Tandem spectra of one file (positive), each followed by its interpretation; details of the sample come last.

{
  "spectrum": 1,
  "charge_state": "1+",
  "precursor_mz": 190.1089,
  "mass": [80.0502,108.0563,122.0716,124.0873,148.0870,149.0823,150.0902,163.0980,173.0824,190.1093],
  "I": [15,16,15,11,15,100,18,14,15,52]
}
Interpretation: Ion formula C9H12N5+; adduct and structure open. Confidence 0.99. Retention 11.2 min.
Peak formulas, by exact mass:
m/z 190.1093 C9H12N5+ precursor
m/z 173.0824 C9H9N4+ loss of NH3
m/z 163.0980 C8H11N4+ loss of HCN
m/z 150.0902 C7H10N4+•
m/z 149.0823 C7H9N4+ loss of C2H3N
m/z 148.0870 C8H10N3+ loss of CH2N2
m/z 124.0873 C6H10N3+ loss of C3H2N2
m/z 122.0716 C6H8N3+ loss of C3H4N2
m/z 108.0563 C5H6N3+ loss of C4H6N2
m/z 80.0502 C5H6N+

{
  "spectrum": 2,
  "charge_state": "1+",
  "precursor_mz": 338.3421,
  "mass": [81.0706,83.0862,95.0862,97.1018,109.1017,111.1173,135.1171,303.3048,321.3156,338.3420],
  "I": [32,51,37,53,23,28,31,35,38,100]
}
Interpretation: Ion formula C22H44NO+; adduct and structure open. Class: Fatty Acyls. Confidence 1.00. Retention 11.2 min.
Peak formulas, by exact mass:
m/z 338.3420 C22H44NO+ precursor
m/z 321.3156 C22H41O+ loss of NH3
m/z 303.3048 C22H39+ loss of H2O + NH3
m/z 135.1171 C10H15+
m/z 111.1173 C8H15+
m/z 109.1017 C8H13+
m/z 97.1018 C7H13+
m/z 95.0862 C7H11+
m/z 83.0862 C6H11+
m/z 81.0706 C6H9+

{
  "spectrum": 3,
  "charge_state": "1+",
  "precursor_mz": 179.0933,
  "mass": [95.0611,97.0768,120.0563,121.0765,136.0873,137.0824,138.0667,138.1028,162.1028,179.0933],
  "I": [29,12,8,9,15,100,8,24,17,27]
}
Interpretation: Ion formula C8H11N4O+; adduct and structure open. Confidence 0.96. Retention 11.2 min.
Peak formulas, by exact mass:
m/z 179.0933 C8H11N4O+ precursor
m/z 138.0667 C6H8N3O+ loss of C2H3N
m/z 137.0824 C6H9N4+ loss of C2H2O
m/z 136.0873 C7H10N3+ loss of HNCO
m/z 121.0765 C7H9N2+ loss of CH2N2O
m/z 120.0563 C6H6N3+ loss of C2H5NO
m/z 97.0768 C5H9N2+ loss of C3H2N2O
m/z 95.0611 C5H7N2+ loss of C3H4N2O

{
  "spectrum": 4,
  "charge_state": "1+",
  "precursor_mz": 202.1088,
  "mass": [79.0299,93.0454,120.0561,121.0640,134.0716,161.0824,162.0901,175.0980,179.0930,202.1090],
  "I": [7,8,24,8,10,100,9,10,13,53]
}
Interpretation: Ion formula C10H12N5+; adduct and structure open. Confidence 0.99. Retention 11.3 min.
Peak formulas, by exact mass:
m/z 202.1090 C10H12N5+ precursor
m/z 175.0980 C9H11N4+ loss of HCN
m/z 161.0824 C8H9N4+ loss of C2H3N
m/z 134.0716 C7H8N3+ loss of C3H4N2
m/z 120.0561 C6H6N3+ loss of C4H6N2
m/z 93.0454 C5H5N2+
m/z 79.0299 C4H3N2+

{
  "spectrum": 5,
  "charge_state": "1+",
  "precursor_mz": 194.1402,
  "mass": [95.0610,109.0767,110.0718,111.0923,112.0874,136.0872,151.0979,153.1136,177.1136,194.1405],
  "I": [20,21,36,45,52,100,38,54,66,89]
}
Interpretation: Ion formula C9H16N5+; adduct and structure open. Confidence 1.00. Retention 11.3 min.
Peak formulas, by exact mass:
m/z 194.1405 C9H16N5+ precursor
m/z 153.1136 C7H13N4+ loss of C2H3N
m/z 151.0979 C7H11N4+ loss of C2H5N
m/z 136.0872 C7H10N3+ loss of C2H6N2
m/z 112.0874 C5H10N3+ loss of C4H6N2
m/z 111.0923 C6H11N2+ loss of C3H5N3
m/z 110.0718 C5H8N3+ loss of C4H8N2
m/z 109.0767 C6H9N2+ loss of C3H7N3
m/z 95.0610 C5H7N2+ loss of C4H9N3

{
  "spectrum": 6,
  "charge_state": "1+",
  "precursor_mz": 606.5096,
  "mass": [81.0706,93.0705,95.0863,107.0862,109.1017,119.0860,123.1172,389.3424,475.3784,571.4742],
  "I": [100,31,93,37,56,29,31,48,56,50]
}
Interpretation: Tentative composition C37H68NO5+. Confidence 0.71. Retention 11.3 min.
Peak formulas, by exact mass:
m/z 571.4742 C37H63O4+ loss of H2O + NH3
m/z 475.3784 C30H51O4+
m/z 389.3424 C26H45O2+
m/z 123.1172 C9H15+
m/z 119.0860 C9H11+
m/z 109.1017 C8H13+
m/z 107.0862 C8H11+
m/z 95.0863 C7H11+
m/z 93.0705 C7H9+
m/z 81.0706 C6H9+

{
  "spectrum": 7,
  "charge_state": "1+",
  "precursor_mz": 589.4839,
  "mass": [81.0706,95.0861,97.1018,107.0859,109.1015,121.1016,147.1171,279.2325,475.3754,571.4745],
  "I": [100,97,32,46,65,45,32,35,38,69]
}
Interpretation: Tentative composition C37H65O5+. This ion alone may not settle the call. Confidence 0.69. Retention 11.3 min.
Peak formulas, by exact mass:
m/z 571.4745 C37H63O4+ loss of H2O
m/z 279.2325 C18H31O2+
m/z 147.1171 C11H15+
m/z 121.1016 C9H13+
m/z 109.1015 C8H13+
m/z 107.0859 C8H11+
m/z 97.1018 C7H13+
m/z 95.0861 C7H11+
m/z 81.0706 C6H9+

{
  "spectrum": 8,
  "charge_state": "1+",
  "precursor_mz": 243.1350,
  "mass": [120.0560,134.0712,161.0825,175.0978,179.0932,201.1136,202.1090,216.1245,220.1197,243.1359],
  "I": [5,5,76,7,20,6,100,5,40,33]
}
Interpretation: Ion formula C12H15N6+; adduct and structure open. This ion alone may not settle the call. Confidence 0.97. Retention 11.3 min.
Peak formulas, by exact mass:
m/z 243.1359 C12H15N6+ precursor
m/z 216.1245 C11H14N5+ loss of HCN
m/z 202.1090 C10H12N5+ loss of C2H3N
m/z 201.1136 C11H13N4+ loss of CH2N2
m/z 175.0978 C9H11N4+ loss of C3H4N2
m/z 161.0825 C8H9N4+ loss of C4H6N2
m/z 134.0712 C7H8N3+
m/z 120.0560 C6H6N3+

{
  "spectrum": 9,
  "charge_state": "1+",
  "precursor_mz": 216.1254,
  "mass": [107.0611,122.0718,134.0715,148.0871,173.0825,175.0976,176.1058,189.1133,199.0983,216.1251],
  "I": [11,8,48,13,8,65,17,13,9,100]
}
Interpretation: Ion formula C11H14N5+; adduct and structure open. Confidence 1.00. Retention 11.3 min.
Peak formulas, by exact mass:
m/z 216.1251 C11H14N5+ precursor
m/z 199.0983 C11H11N4+ loss of NH3
m/z 189.1133 C10H13N4+ loss of HCN
m/z 176.1058 C9H12N4+•
m/z 175.0976 C9H11N4+ loss of C2H3N
m/z 173.0825 C9H9N4+ loss of C2H5N
m/z 148.0871 C8H10N3+ loss of C3H4N2
m/z 134.0715 C7H8N3+ loss of C4H6N2
m/z 122.0718 C6H8N3+ loss of C5H6N2
m/z 107.0611 C6H7N2+

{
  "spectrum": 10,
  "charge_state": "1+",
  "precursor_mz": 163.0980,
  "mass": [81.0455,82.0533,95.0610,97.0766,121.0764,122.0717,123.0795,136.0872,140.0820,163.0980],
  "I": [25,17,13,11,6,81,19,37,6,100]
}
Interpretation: Ion formula C8H11N4+; adduct and structure open. Confidence 1.00. Retention 11.3 min.
Peak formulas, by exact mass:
m/z 163.0980 C8H11N4+ precursor
m/z 136.0872 C7H10N3+ loss of HCN
m/z 123.0795 C6H9N3+•
m/z 122.0717 C6H8N3+ loss of C2H3N
m/z 121.0764 C7H9N2+ loss of CH2N2
m/z 97.0766 C5H9N2+ loss of C3H2N2
m/z 95.0610 C5H7N2+ loss of C3H4N2
m/z 81.0455 C4H5N2+ loss of C4H6N2

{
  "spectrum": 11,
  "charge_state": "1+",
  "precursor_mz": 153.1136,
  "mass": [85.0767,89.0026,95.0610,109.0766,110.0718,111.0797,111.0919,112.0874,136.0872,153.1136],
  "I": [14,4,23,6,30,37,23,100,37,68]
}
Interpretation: Ion formula C7H13N4+; adduct and structure open. Confidence 1.00. Retention 11.3 min.
Peak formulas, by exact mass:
m/z 153.1136 C7H13N4+ precursor
m/z 136.0872 C7H10N3+ loss of NH3
m/z 112.0874 C5H10N3+ loss of C2H3N
m/z 111.0919 C6H11N2+ loss of CH2N2
m/z 110.0718 C5H8N3+ loss of C2H5N
m/z 109.0766 C6H9N2+ loss of CH4N2
m/z 95.0610 C5H7N2+ loss of C2H6N2
m/z 85.0767 C4H9N2+ loss of C3H4N2

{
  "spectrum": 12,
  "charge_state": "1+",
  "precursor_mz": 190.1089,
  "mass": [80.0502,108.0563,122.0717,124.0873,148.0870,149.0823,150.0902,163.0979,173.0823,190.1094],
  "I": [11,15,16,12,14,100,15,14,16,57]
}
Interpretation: Ion formula C9H12N5+; adduct and structure open. Confidence 0.99. Retention 11.3 min.
Peak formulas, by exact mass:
m/z 190.1094 C9H12N5+ precursor
m/z 173.0823 C9H9N4+ loss of NH3
m/z 163.0979 C8H11N4+ loss of HCN
m/z 150.0902 C7H10N4+•
m/z 149.0823 C7H9N4+ loss of C2H3N
m/z 148.0870 C8H10N3+ loss of CH2N2
m/z 124.0873 C6H10N3+ loss of C3H2N2
m/z 122.0717 C6H8N3+ loss of C3H4N2
m/z 108.0563 C5H6N3+ loss of C4H6N2
m/z 80.0502 C5H6N+

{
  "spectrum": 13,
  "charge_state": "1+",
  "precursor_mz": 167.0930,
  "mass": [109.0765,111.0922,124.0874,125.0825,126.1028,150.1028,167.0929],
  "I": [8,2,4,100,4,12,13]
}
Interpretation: Ion C7H11N4O+, likely [M+H]+ of C7H10N4O; structure open. Class: Organonitrogen compounds. Confidence 0.94. Retention 11.3 min.
Peak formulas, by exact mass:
m/z 167.0929 C7H11N4O+ precursor
m/z 125.0825 C5H9N4+ loss of C2H2O
m/z 109.0765 C6H9N2+ loss of CH2N2O
Chance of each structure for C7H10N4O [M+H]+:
CC(=O)Nc1nc(C)nc(C)n1 (in silico), p=6%
CC(=O)Nc1nnc(C)c(C)n1 (in silico), p=5%
N-[6-(methylamino)pyrimidin-4-yl]acetamide, CNc1cc(NC(C)=O)ncn1, p=4%
none of these, p=85%

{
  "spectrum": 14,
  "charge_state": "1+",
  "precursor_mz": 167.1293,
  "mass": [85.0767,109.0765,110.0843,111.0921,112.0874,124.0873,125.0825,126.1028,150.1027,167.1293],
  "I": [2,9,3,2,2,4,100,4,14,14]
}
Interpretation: Ion formula C8H15N4+; adduct and structure open. Confidence 1.00. Retention 11.3 min.
Peak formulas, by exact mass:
m/z 167.1293 C8H15N4+ precursor
m/z 150.1027 C8H12N3+ loss of NH3
m/z 126.1028 C6H12N3+ loss of C2H3N
m/z 125.0825 C5H9N4+ loss of C3H6
m/z 124.0873 C6H10N3+ loss of C2H5N
m/z 109.0765 C6H9N2+ loss of C2H6N2

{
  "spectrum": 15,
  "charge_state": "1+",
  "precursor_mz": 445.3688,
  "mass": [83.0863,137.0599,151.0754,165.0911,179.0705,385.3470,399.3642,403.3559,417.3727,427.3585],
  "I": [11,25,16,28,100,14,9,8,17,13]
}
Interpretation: Ion formula C29H49O3+; adduct and structure open. Confidence 1.00. Retention 11.4 min.
Peak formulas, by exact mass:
m/z 427.3585 C29H47O2+ loss of H2O
m/z 417.3727 C28H49O2+ loss of CO
m/z 399.3642 C28H47O+ loss of CH2O2
m/z 385.3470 C27H45O+ loss of C2H4O2
m/z 179.0705 C10H11O3+
m/z 165.0911 C10H13O2+
m/z 151.0754 C9H11O2+
m/z 137.0599 C8H9O2+
m/z 83.0863 C6H11+

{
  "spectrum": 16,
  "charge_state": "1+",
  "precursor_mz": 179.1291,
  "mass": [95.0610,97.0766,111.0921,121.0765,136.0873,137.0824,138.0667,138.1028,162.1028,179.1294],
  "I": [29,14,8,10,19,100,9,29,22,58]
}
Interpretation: Ion formula C9H15N4+; adduct and structure open. Confidence 0.99. Retention 11.4 min.
Peak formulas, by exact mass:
m/z 179.1294 C9H15N4+ precursor
m/z 162.1028 C9H12N3+ loss of NH3
m/z 138.1028 C7H12N3+ loss of C2H3N
m/z 137.0824 C6H9N4+ loss of C3H6
m/z 136.0873 C7H10N3+ loss of C2H5N
m/z 121.0765 C7H9N2+ loss of C2H6N2
m/z 111.0921 C6H11N2+ loss of C3H4N2
m/z 97.0766 C5H9N2+ loss of C4H6N2
m/z 95.0610 C5H7N2+ loss of C4H8N2

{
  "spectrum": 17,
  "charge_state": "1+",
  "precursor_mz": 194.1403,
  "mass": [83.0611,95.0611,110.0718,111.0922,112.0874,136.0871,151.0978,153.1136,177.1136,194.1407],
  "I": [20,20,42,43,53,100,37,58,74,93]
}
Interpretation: Ion formula C9H16N5+; adduct and structure open. Confidence 1.00. Retention 11.4 min.
Peak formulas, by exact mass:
m/z 194.1407 C9H16N5+ precursor
m/z 153.1136 C7H13N4+ loss of C2H3N
m/z 151.0978 C7H11N4+ loss of C2H5N
m/z 136.0871 C7H10N3+ loss of C2H6N2
m/z 112.0874 C5H10N3+ loss of C4H6N2
m/z 111.0922 C6H11N2+ loss of C3H5N3
m/z 110.0718 C5H8N3+ loss of C4H8N2
m/z 95.0611 C5H7N2+ loss of C4H9N3
m/z 83.0611 C4H7N2+

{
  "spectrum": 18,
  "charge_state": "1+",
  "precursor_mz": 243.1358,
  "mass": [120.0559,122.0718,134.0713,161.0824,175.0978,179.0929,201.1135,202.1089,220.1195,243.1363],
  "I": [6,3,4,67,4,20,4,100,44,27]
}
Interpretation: Ion formula C12H15N6+; adduct and structure open. This ion alone may not settle the call. Confidence 0.97. Retention 11.4 min.
Peak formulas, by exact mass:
m/z 243.1363 C12H15N6+ precursor
m/z 202.1089 C10H12N5+ loss of C2H3N
m/z 175.0978 C9H11N4+ loss of C3H4N2
m/z 161.0824 C8H9N4+ loss of C4H6N2
m/z 120.0559 C6H6N3+

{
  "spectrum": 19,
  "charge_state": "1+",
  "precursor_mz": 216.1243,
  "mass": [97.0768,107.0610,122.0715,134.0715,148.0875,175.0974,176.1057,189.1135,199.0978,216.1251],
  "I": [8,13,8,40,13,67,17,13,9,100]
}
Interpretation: Ion formula C11H14N5+; adduct and structure open. Confidence 1.00. Retention 11.4 min.
Peak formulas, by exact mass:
m/z 216.1251 C11H14N5+ precursor
m/z 199.0978 C11H11N4+ loss of NH3
m/z 189.1135 C10H13N4+ loss of HCN
m/z 176.1057 C9H12N4+•
m/z 175.0974 C9H11N4+ loss of C2H3N
m/z 148.0875 C8H10N3+ loss of C3H4N2
m/z 134.0715 C7H8N3+ loss of C4H6N2
m/z 122.0715 C6H8N3+ loss of C5H6N2
m/z 107.0610 C6H7N2+
m/z 97.0768 C5H9N2+

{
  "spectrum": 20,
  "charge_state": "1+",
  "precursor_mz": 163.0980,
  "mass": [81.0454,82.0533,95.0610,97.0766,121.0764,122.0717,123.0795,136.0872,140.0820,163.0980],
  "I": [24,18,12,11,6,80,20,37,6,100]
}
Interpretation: Ion formula C8H11N4+; adduct and structure open. Confidence 1.00. Retention 11.4 min.
Peak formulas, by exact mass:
m/z 163.0980 C8H11N4+ precursor
m/z 136.0872 C7H10N3+ loss of HCN
m/z 123.0795 C6H9N3+•
m/z 122.0717 C6H8N3+ loss of C2H3N
m/z 121.0764 C7H9N2+ loss of CH2N2
m/z 97.0766 C5H9N2+ loss of C3H2N2
m/z 95.0610 C5H7N2+ loss of C3H4N2
m/z 81.0454 C4H5N2+ loss of C4H6N2

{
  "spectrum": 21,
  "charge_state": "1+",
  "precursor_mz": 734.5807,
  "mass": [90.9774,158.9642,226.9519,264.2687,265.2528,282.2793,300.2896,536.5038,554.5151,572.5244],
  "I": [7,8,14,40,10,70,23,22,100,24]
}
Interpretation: Ion C40H80NO10+, likely [M+H]+ of C40H79NO10; structure open. Class: Sphingolipids. Confidence 0.99. Retention 11.4 min.
Peak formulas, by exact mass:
m/z 572.5244 C34H70NO5+
m/z 554.5151 C34H68NO4+
m/z 536.5038 C34H66NO3+
m/z 300.2896 C18H38NO2+
m/z 282.2793 C18H36NO+
m/z 265.2528 C18H33O+
m/z 264.2687 C18H34N+

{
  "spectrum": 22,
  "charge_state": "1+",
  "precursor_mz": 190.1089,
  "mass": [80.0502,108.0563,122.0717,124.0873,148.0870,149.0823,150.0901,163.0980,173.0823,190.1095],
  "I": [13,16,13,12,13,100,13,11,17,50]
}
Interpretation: Ion formula C9H12N5+; adduct and structure open. Confidence 0.99. Retention 11.4 min.
Peak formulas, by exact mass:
m/z 190.1095 C9H12N5+ precursor
m/z 173.0823 C9H9N4+ loss of NH3
m/z 163.0980 C8H11N4+ loss of HCN
m/z 150.0901 C7H10N4+•
m/z 149.0823 C7H9N4+ loss of C2H3N
m/z 148.0870 C8H10N3+ loss of CH2N2
m/z 124.0873 C6H10N3+ loss of C3H2N2
m/z 122.0717 C6H8N3+ loss of C3H4N2
m/z 108.0563 C5H6N3+ loss of C4H6N2
m/z 80.0502 C5H6N+

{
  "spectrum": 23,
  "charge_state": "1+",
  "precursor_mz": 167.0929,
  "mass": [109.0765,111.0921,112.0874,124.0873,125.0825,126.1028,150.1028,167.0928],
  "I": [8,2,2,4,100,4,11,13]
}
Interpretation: Ion C7H11N4O+, likely [M+H]+ of C7H10N4O; structure open. Class: Organonitrogen compounds. Confidence 0.94. Retention 11.4 min.
Peak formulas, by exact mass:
m/z 167.0928 C7H11N4O+ precursor
m/z 125.0825 C5H9N4+ loss of C2H2O
m/z 109.0765 C6H9N2+ loss of CH2N2O
Chance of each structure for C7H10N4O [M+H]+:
CC(=O)Nc1nc(C)nc(C)n1 (in silico), p=6%
CC(=O)Nc1nnc(C)c(C)n1 (in silico), p=5%
N-[6-(methylamino)pyrimidin-4-yl]acetamide, CNc1cc(NC(C)=O)ncn1, p=4%
none of these, p=85%

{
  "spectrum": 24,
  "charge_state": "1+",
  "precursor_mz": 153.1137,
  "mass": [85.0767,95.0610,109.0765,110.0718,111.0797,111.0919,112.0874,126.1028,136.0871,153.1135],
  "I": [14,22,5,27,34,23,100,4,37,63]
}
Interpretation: Ion formula C7H13N4+; adduct and structure open. Confidence 1.00. Retention 11.4 min.
Peak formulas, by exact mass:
m/z 153.1135 C7H13N4+ precursor
m/z 136.0871 C7H10N3+ loss of NH3
m/z 112.0874 C5H10N3+ loss of C2H3N
m/z 111.0919 C6H11N2+ loss of CH2N2
m/z 110.0718 C5H8N3+ loss of C2H5N
m/z 109.0765 C6H9N2+ loss of CH4N2
m/z 95.0610 C5H7N2+ loss of C2H6N2
m/z 85.0767 C4H9N2+ loss of C3H4N2

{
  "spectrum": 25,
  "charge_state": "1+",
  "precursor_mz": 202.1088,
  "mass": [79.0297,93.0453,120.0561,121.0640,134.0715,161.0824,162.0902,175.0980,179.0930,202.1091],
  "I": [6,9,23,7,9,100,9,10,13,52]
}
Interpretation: Ion formula C10H12N5+; adduct and structure open. Confidence 0.99. Retention 11.4 min.
Peak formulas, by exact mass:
m/z 202.1091 C10H12N5+ precursor
m/z 175.0980 C9H11N4+ loss of HCN
m/z 161.0824 C8H9N4+ loss of C2H3N
m/z 134.0715 C7H8N3+ loss of C3H4N2
m/z 120.0561 C6H6N3+ loss of C4H6N2
m/z 93.0453 C5H5N2+
m/z 79.0297 C4H3N2+

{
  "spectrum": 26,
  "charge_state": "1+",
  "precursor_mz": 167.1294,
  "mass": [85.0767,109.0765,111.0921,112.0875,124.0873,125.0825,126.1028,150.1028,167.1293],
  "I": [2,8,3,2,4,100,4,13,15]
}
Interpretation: Ion C8H15N4+, likely [M+H]+ of C8H14N4; structure open. Confidence 0.89. Retention 11.4 min.
Peak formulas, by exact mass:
m/z 167.1293 C8H15N4+ precursor
m/z 150.1028 C8H12N3+ loss of NH3
m/z 126.1028 C6H12N3+ loss of C2H3N
m/z 125.0825 C5H9N4+ loss of C3H6
m/z 109.0765 C6H9N2+ loss of C2H6N2

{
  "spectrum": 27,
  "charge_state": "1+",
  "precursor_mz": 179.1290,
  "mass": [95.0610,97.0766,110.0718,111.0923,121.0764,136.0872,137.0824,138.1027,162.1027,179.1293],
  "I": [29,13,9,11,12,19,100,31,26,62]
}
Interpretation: Ion formula C9H15N4+; adduct and structure open. Confidence 0.99. Retention 11.4 min.
Peak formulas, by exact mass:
m/z 179.1293 C9H15N4+ precursor
m/z 162.1027 C9H12N3+ loss of NH3
m/z 138.1027 C7H12N3+ loss of C2H3N
m/z 137.0824 C6H9N4+ loss of C3H6
m/z 136.0872 C7H10N3+ loss of C2H5N
m/z 121.0764 C7H9N2+ loss of C2H6N2
m/z 111.0923 C6H11N2+ loss of C3H4N2
m/z 110.0718 C5H8N3+ loss of C4H7N
m/z 97.0766 C5H9N2+ loss of C4H6N2
m/z 95.0610 C5H7N2+ loss of C4H8N2

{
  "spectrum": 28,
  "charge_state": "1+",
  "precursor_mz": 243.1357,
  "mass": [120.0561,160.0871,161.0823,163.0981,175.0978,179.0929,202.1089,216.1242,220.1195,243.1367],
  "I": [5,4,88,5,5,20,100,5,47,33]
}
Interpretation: Ion formula C12H15N6+; adduct and structure open. This ion alone may not settle the call. Confidence 0.97. Retention 11.5 min.
Peak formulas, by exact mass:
m/z 243.1367 C12H15N6+ precursor
m/z 216.1242 C11H14N5+ loss of HCN
m/z 202.1089 C10H12N5+ loss of C2H3N
m/z 175.0978 C9H11N4+ loss of C3H4N2
m/z 163.0981 C8H11N4+ loss of C4H4N2
m/z 161.0823 C8H9N4+ loss of C4H6N2
m/z 160.0871 C9H10N3+ loss of C3H5N3
m/z 120.0561 C6H6N3+

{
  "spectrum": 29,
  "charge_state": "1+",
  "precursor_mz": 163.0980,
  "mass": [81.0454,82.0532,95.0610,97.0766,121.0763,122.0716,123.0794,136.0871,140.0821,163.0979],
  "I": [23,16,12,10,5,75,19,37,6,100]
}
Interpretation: Ion formula C8H11N4+; adduct and structure open. Confidence 1.00. Retention 11.5 min.
Peak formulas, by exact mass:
m/z 163.0979 C8H11N4+ precursor
m/z 136.0871 C7H10N3+ loss of HCN
m/z 123.0794 C6H9N3+•
m/z 122.0716 C6H8N3+ loss of C2H3N
m/z 121.0763 C7H9N2+ loss of CH2N2
m/z 97.0766 C5H9N2+ loss of C3H2N2
m/z 95.0610 C5H7N2+ loss of C3H4N2
m/z 81.0454 C4H5N2+ loss of C4H6N2

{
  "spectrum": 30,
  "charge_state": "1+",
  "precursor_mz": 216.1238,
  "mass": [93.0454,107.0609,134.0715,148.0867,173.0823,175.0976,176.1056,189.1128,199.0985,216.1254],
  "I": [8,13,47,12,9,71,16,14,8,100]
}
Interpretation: Ion formula C11H14N5+; adduct and structure open. Confidence 1.00. Retention 11.5 min.
Peak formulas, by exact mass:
m/z 216.1254 C11H14N5+ precursor
m/z 199.0985 C11H11N4+ loss of NH3
m/z 176.1056 C9H12N4+•
m/z 175.0976 C9H11N4+ loss of C2H3N
m/z 173.0823 C9H9N4+ loss of C2H5N
m/z 148.0867 C8H10N3+ loss of C3H4N2
m/z 134.0715 C7H8N3+ loss of C4H6N2
m/z 107.0609 C6H7N2+
m/z 93.0454 C5H5N2+

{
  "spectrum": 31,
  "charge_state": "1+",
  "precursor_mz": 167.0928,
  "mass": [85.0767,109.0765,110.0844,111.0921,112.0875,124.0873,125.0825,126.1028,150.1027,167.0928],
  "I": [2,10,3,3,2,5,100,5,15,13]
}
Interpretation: Ion C7H11N4O+, likely [M+H]+ of C7H10N4O; structure open. Confidence 0.93. Retention 11.5 min.
Peak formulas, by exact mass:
m/z 167.0928 C7H11N4O+ precursor
m/z 125.0825 C5H9N4+ loss of C2H2O
m/z 124.0873 C6H10N3+ loss of HNCO
m/z 109.0765 C6H9N2+ loss of CH2N2O
Chance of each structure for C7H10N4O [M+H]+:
CC(=O)Nc1nc(C)nc(C)n1 (in silico), p=6%
CC(=O)Nc1nnc(C)c(C)n1 (in silico), p=5%
N-[6-(methylamino)pyrimidin-4-yl]acetamide, CNc1cc(NC(C)=O)ncn1, p=4%
none of these, p=85%

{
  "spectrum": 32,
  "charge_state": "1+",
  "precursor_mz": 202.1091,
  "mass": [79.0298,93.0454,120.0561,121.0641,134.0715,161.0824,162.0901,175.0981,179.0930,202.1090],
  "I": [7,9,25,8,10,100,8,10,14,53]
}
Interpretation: Ion formula C10H12N5+; adduct and structure open. Confidence 0.99. Retention 11.5 min.
Peak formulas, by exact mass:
m/z 202.1090 C10H12N5+ precursor
m/z 175.0981 C9H11N4+ loss of HCN
m/z 161.0824 C8H9N4+ loss of C2H3N
m/z 134.0715 C7H8N3+ loss of C3H4N2
m/z 120.0561 C6H6N3+ loss of C4H6N2
m/z 93.0454 C5H5N2+
m/z 79.0298 C4H3N2+

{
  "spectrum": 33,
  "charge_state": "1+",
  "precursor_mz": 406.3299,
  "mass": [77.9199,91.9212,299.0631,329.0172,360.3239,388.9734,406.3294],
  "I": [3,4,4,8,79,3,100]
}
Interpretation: Unknown. Retention 11.5 min.

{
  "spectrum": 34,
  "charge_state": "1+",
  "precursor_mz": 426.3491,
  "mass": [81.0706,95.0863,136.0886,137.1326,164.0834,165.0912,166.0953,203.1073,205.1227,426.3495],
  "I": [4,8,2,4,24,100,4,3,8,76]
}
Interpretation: Unassigned. Retention 11.5 min.

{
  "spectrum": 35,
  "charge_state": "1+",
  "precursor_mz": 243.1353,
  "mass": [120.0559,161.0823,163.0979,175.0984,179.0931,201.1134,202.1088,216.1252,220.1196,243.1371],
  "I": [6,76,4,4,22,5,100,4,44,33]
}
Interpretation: Ion formula C12H15N6+; adduct and structure open. This ion alone may not settle the call. Confidence 0.97. Retention 11.6 min.
Peak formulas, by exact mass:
m/z 243.1371 C12H15N6+ precursor
m/z 202.1088 C10H12N5+ loss of C2H3N
m/z 201.1134 C11H13N4+ loss of CH2N2
m/z 175.0984 C9H11N4+ loss of C3H4N2
m/z 161.0823 C8H9N4+ loss of C4H6N2
m/z 120.0559 C6H6N3+

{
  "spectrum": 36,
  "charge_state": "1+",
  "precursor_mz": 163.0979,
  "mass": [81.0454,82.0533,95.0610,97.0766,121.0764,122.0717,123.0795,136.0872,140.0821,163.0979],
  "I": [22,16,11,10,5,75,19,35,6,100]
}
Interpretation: Ion formula C8H11N4+; adduct and structure open. Confidence 1.00. Retention 11.6 min.
Peak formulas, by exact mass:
m/z 163.0979 C8H11N4+ precursor
m/z 136.0872 C7H10N3+ loss of HCN
m/z 123.0795 C6H9N3+•
m/z 122.0717 C6H8N3+ loss of C2H3N
m/z 121.0764 C7H9N2+ loss of CH2N2
m/z 97.0766 C5H9N2+ loss of C3H2N2
m/z 95.0610 C5H7N2+ loss of C3H4N2
m/z 81.0454 C4H5N2+ loss of C4H6N2

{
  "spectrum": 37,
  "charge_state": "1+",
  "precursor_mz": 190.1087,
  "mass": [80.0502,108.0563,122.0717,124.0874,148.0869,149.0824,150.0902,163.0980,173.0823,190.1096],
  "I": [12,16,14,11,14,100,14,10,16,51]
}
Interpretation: Ion formula C9H12N5+; adduct and structure open. Confidence 0.99. Retention 11.6 min.
Peak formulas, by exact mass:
m/z 190.1096 C9H12N5+ precursor
m/z 173.0823 C9H9N4+ loss of NH3
m/z 163.0980 C8H11N4+ loss of HCN
m/z 150.0902 C7H10N4+•
m/z 149.0824 C7H9N4+ loss of C2H3N
m/z 148.0869 C8H10N3+ loss of CH2N2
m/z 124.0874 C6H10N3+ loss of C3H2N2
m/z 122.0717 C6H8N3+ loss of C3H4N2
m/z 108.0563 C5H6N3+ loss of C4H6N2
m/z 80.0502 C5H6N+

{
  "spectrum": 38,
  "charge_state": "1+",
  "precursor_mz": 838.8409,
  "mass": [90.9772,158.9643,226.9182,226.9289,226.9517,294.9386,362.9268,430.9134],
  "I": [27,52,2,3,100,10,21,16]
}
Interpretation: Unknown. Retention 11.6 min.

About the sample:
Source: Mus musculus
Acquired on: Q Exactive
Study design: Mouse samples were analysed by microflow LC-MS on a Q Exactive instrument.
Preparation in this study: Microflow LC on a Q Exactive.
Sample metadata: method: microflow LC, Q Exactive
Dataset: 07192021 samples QE data
MassIVE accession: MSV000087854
